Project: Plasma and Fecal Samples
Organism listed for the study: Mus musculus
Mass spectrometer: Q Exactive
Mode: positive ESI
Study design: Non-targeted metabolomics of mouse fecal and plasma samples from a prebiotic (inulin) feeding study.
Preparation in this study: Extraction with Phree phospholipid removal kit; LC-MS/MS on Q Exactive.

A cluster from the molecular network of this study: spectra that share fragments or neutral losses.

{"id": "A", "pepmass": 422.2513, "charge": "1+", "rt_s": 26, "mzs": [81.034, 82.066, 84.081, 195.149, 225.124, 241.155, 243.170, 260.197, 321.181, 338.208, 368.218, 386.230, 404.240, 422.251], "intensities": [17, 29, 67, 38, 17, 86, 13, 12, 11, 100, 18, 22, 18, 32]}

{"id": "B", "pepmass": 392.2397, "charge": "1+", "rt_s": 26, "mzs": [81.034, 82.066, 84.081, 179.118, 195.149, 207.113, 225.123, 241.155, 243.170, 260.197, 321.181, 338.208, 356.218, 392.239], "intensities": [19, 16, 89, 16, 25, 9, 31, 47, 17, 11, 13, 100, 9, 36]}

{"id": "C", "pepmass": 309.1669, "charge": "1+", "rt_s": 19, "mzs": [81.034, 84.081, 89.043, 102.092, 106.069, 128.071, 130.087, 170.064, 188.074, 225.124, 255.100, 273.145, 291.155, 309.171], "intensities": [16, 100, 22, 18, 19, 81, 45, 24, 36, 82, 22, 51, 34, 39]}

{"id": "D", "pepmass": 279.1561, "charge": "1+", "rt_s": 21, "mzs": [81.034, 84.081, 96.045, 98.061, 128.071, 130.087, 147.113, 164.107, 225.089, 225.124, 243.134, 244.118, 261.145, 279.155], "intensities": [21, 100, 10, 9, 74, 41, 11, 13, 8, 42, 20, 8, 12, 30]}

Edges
C = D +CH2O (30.011)
B = D +C6H11NO (113.084)
A = B +CH2O (30.012)

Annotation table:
C: [M+H]+ of C12H24N2O7. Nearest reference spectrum fructosyl-lysine, NC(CCCCNCC(=O)C(O)C(O)C(O)CO)C(=O)O; the fit is partial, so an isomer is as likely.
D: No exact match. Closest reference: fructosyl-lysine, NC(CCCCNCC(=O)C(O)C(O)C(O)CO)C(=O)O ([M+H]+ 309.1656), shifted by -30.0106 (-CH2O). 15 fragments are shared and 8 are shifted. So [M+H]+ of C11H22N2O6. The link is tentative.
B: Peaks explained: 338.208 C17H28N3O4+, 84.081 C5H10N+. Formula only (level 4): C17H33N3O7, [M+H]+.
A: Fragments: 338.208 C17H28N3O4+, 241.155 C12H21N2O3+, 84.081 C5H10N+. Ion C18H36N3O8+, likely [M+H]+ of C18H35N3O8; structure open.
